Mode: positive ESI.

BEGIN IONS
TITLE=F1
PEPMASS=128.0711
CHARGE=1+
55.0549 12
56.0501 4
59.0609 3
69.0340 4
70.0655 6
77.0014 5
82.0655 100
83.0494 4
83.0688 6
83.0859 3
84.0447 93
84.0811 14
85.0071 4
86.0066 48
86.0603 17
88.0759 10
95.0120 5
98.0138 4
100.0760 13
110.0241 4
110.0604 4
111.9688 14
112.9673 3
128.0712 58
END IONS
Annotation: Composition C6H10NO2+; not identified further. Likely class: Carboxylic acids and derivatives. (p = 1.00). Eluted at 3.8 min.
Chance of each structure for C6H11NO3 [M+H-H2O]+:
Allysine, NC(CCCC=O)C(=O)O 0.07
5-oxo-norleucine, CC(=O)CCC(N)C(=O)O 0.04
4-amino-5-oxohexanoic acid, CC(=O)C(N)CCC(=O)O 0.04
something else 0.85
Fragment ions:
55.0549: C4H7+ (loss of C2H3NO2)
70.0655: C4H8N+ (loss of C2H2O2)
82.0655: C5H8N+ (loss of CH2O2)
84.0447: C4H6NO+ (loss of C2H4O)
84.0811: C5H10N+ (loss of CO2)
86.0603: C4H8NO+ (loss of C2H2O)
100.0760: C5H10NO+ (loss of CO)
128.0712: C6H10NO2+ precursor

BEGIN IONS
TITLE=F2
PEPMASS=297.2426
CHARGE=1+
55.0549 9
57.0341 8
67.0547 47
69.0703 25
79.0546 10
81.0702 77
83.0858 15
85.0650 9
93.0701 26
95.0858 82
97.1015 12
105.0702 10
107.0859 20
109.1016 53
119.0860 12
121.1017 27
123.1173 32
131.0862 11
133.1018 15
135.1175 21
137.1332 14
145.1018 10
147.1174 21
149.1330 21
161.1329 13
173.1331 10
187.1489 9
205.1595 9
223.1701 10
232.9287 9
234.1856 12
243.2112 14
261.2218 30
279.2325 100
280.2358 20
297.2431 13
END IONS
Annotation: Composition C18H33O3+; not identified further. (p = 1.00). Eluted at 3.7 min.
Fragment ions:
55.0549: C4H7+
57.0341: C3H5O+
67.0547: C5H7+
69.0703: C5H9+
79.0546: C6H7+
81.0702: C6H9+
83.0858: C6H11+
85.0650: C5H9O+
93.0701: C7H9+
95.0858: C7H11+
97.1015: C7H13+
105.0702: C8H9+
107.0859: C8H11+
109.1016: C8H13+
119.0860: C9H11+
121.1017: C9H13+
123.1173: C9H15+
131.0862: C10H11+
133.1018: C10H13+
135.1175: C10H15+
137.1332: C10H17+
145.1018: C11H13+
147.1174: C11H15+
149.1330: C11H17+
161.1329: C12H17+
223.1701: C14H23O2+ (loss of C4H10O)
243.2112: C18H27+ (loss of 3 H2O)
261.2218: C18H29O+ (loss of 2 H2O)
279.2325: C18H31O2+ (loss of H2O)
297.2431: C18H33O3+ precursor

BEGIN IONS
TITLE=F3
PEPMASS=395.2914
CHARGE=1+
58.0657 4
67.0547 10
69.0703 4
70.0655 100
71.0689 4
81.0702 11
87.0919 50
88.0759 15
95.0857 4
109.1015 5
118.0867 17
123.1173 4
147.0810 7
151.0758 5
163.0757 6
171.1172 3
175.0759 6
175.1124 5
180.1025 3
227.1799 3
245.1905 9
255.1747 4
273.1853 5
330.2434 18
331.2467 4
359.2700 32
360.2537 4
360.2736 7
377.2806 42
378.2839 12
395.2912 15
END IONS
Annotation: Likely formula C22H38N2O4 ([M+H]+, ion C22H39N2O4+). (p = 0.84). Eluted at 3.8 min.
Fragment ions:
58.0657: C3H8N+
67.0547: C5H7+
70.0655: C4H8N+
81.0702: C6H9+
87.0919: C4H11N2+
88.0759: C4H10NO+
95.0857: C7H11+
109.1015: C8H13+
118.0867: C5H12NO2+
147.0810: C10H11O+
151.0758: C9H11O2+
163.0757: C10H11O2+
175.0759: C11H11O2+
175.1124: C12H15O+
245.1905: C17H25O+
330.2434: C21H32NO2+ (loss of CH7NO2)
359.2700: C22H35N2O2+ (loss of 2 H2O)
360.2537: C22H34NO3+ (loss of H2O + NH3)
377.2806: C22H37N2O3+ (loss of H2O)
395.2912: C22H39N2O4+ precursor

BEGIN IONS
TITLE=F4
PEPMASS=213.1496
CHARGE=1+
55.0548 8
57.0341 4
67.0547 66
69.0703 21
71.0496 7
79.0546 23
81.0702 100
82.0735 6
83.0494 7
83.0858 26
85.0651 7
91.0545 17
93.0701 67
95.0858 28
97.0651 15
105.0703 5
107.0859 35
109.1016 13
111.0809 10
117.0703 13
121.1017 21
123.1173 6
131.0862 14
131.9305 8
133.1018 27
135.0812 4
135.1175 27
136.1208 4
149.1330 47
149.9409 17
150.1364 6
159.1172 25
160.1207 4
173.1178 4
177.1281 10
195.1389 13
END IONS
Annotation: Composition C12H21O3+; not identified further. (p = 1.00). Eluted at 3.7 min.
Fragment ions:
55.0548: C4H7+
57.0341: C3H5O+
67.0547: C5H7+
69.0703: C5H9+
71.0496: C4H7O+
79.0546: C6H7+
81.0702: C6H9+
83.0494: C5H7O+
83.0858: C6H11+
85.0651: C5H9O+
91.0545: C7H7+
93.0701: C7H9+
95.0858: C7H11+
97.0651: C6H9O+
105.0703: C8H9+
107.0859: C8H11+
109.1016: C8H13+
111.0809: C7H11O+
117.0703: C9H9+ (loss of C3H12O3)
121.1017: C9H13+ (loss of C3H8O3)
123.1173: C9H15+ (loss of C3H6O3)
131.0862: C10H11+ (loss of C2H10O3)
133.1018: C10H13+ (loss of C2H8O3)
135.1175: C10H15+ (loss of C2H6O3)
149.1330: C11H17+ (loss of CH2O2 + H2O)
159.1172: C12H15+ (loss of 3 H2O)
173.1178: C9H17O3+ (loss of C3H4)
177.1281: C12H17O+ (loss of 2 H2O)
195.1389: C12H19O2+ (loss of H2O)

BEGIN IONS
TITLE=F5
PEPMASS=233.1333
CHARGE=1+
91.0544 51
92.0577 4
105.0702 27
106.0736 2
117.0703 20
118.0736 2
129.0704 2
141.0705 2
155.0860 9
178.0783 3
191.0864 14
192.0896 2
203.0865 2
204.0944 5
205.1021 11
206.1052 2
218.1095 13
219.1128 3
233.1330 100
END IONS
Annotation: Composition C18H17+; not identified further. (p = 1.00). Eluted at 3.7 min.
Fragment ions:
91.0544: C7H7+
105.0702: C8H9+
117.0703: C9H9+
129.0704: C10H9+
155.0860: C12H11+ (loss of C6H6)
191.0864: C15H11+ (loss of C3H6)
203.0865: C16H11+ (loss of C2H6)
205.1021: C16H13+ (loss of C2H4)
218.1095: C17H14+•
233.1330: C18H17+ precursor

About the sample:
Sample origin: Mus musculus
Mass spectrometer: Q-Exactive
Sample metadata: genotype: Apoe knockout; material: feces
Data set: ApoEKO IHC mousegut
